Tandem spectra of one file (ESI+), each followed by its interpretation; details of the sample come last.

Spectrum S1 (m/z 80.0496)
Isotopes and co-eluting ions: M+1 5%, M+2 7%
53.0389 / 86 <C4H5+ (HCN lost)>
63.9981 / 11
66.0148 / 11
80.0499 / 1000 <C5H6N+ precursor>
Result: Composition C5H6N+; not identified further. Possibly formed in the source. (p = 0.99). Eluted at 163 s. CE 35.

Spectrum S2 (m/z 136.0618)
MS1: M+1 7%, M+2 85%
66.0911 / 107
80.1018 / 96
119.0358 / 240 <C5H3N4+ (NH3 lost)>
136.0623 / 1000 <C5H6N5+ precursor>
Result: Composition C5H6N5+; not identified further. (p = 1.00). Eluted at 170 s. CE 35.

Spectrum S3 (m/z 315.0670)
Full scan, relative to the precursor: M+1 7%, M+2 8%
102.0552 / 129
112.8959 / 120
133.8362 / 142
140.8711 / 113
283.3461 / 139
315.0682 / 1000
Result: No annotation. Eluted at 170 s. CE 35.

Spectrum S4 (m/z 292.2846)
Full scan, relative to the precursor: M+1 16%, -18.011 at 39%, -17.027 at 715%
57.0702 / 425 <C4H9+>
59.0495 / 1000 <C3H7O+>
71.0859 / 443 <C5H11+>
85.1016 / 390 <C6H13+>
99.1171 / 45 <C7H15+>
112.8962 / 31
117.0915 / 169 <C6H13O2+>
135.1016 / 63 <C6H15O3+>
177.0001 / 60
266.7601 / 30
Result: Likely formula C16H34O3 ([M+NH4]+, ion C16H38NO3+). (p = 0.95). Eluted at 167 s. CE 35.

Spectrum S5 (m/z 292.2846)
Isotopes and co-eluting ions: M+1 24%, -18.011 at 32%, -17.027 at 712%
57.0702 / 509 <C4H9+>
59.0495 / 1000 <C3H7O+>
71.0859 / 496 <C5H11+>
85.1015 / 409 <C6H13+>
117.0913 / 123 <C6H13O2+>
135.1019 / 103 <C6H15O3+>
138.0555 / 51
175.0020 / 34
176.0057 / 33
177.0002 / 73
Result: Likely formula C16H34O3 ([M+NH4]+, ion C16H38NO3+). (p = 0.95). Eluted at 172 s. CE 35.

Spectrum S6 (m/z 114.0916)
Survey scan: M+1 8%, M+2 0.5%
55.0181 / 16 <C3H3O+ (C3H9N lost)>
55.0546 / 56 <C4H7+ (C2H5NO lost)>
67.0544 / 19 <C5H7+ (CH5NO lost)>
69.0702 / 124 <C5H9+ (CH3NO lost)>
72.0811 / 17 <C4H10N+ (C2H2O lost)>
79.0546 / 145 <C6H7+ (H2O + NH3 lost)>
95.0494 / 15
96.0812 / 81 <C6H10N+ (H2O lost)>
97.0650 / 32 <C6H9O+ (NH3 lost)>
114.0918 / 1000 <C6H12NO+ precursor>
Result: Composition C6H12NO+; not identified further. (p = 1.00). Eluted at 166 s. CE 35.

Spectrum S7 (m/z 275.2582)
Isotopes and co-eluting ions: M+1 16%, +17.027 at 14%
57.0702 / 497 <C4H9+>
59.0495 / 1000 <C3H7O+>
71.0859 / 426 <C5H11+>
85.1016 / 369 <C6H13+>
96.0446 / 48
126.0552 / 36
138.0555 / 250
144.0657 / 48
159.0280 / 56
186.0764 / 38
Result: Likely formula C16H34O3 ([M+H]+, ion C16H35O3+). (p = 0.97). Eluted at 166 s. CE 35.
Structure candidates for C16H34O3 [M+H]+, most likely first: 1-(1-decoxypropan-2-yloxy)propan-2-ol, CCCCCCCCCCOCC(C)OCC(C)O: 11%; CC(C)CCCC(C)CCOCC(C)OCC(C)O (in silico): 8%; other: 81%

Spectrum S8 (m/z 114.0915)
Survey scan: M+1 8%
55.0181 / 19 <C3H3O+ (C3H9N lost)>
55.0546 / 61 <C4H7+ (C2H5NO lost)>
67.0545 / 18 <C5H7+ (CH5NO lost)>
68.0497 / 21 <C4H6N+ (C2H6O lost)>
69.0703 / 130 <C5H9+ (CH3NO lost)>
72.0810 / 18 <C4H10N+ (C2H2O lost)>
79.0546 / 152 <C6H7+ (H2O + NH3 lost)>
96.0812 / 75 <C6H10N+ (H2O lost)>
97.0650 / 27 <C6H9O+ (NH3 lost)>
114.0918 / 1000 <C6H12NO+ precursor>
Result: Composition C6H12NO+; not identified further. (p = 1.00). Eluted at 171 s. CE 35.

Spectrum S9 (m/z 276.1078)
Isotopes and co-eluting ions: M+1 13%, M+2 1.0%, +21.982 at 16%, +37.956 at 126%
59.0495 / 136 <C3H7O+>
71.0859 / 54 <C5H11+>
84.0448 / 86 <C4H6NO+>
96.0448 / 175 <C5H6NO+>
98.0605 / 86 <C5H8NO+>
126.0555 / 173 <C6H8NO2+>
138.0555 / 1000 <C7H8NO2+>
144.0660 / 204 <C6H10NO3+>
168.0661 / 131 <C8H10NO3+>
186.0767 / 80 <C8H12NO4+ (C3H6O3 lost)>
Result: Composition C11H18NO7+; not identified further. (p = 1.00). Eluted at 168 s. CE 35.

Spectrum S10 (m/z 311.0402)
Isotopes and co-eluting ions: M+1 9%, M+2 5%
55.0035 / 37
59.0607 / 817
137.0463 / 103 <C5H5N4O+>
175.0022 / 1000 <C5H4KN4O+>
185.8524 / 35
281.7775 / 37
309.2017 / 40
Result: Composition C10H8KN8O2+; not identified further. This ion alone may not settle the call. (p = 0.96). Eluted at 163 s. CE 35.

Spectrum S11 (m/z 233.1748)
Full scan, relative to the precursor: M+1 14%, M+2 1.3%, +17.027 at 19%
57.0338 / 1000 <C3H5O+>
59.0495 / 375 <C3H7O+>
60.9450 / 49
81.0702 / 60 <C6H9+>
84.8763 / 49
188.9916 / 55
Result: Composition C12H25O4+; not identified further. (p = 0.98). Eluted at 168 s. CE 35.
Structure candidates, most likely first: C=CCOCC(C)OCC(C)OCC(C)O as [M+H]+: 5%; Tetrapropylene glycol, CC(O)COC(C)COC(C)COC(C)CO as [M+H-H2O]+: 5%; other: 90%

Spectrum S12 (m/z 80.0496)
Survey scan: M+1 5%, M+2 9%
51.9729 / 8
53.0389 / 93 <C4H5+ (HCN lost)>
80.0499 / 1000 <C5H6N+ precursor>
Result: Composition C5H6N+; not identified further. (p = 0.99). Eluted at 168 s. CE 35.

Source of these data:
Source: Vibrio cholerae
MS platform: Thermo Fusion Orbitrap
Strain: N16961 background
Method: hilic pos
Material: bacterial cells
Study: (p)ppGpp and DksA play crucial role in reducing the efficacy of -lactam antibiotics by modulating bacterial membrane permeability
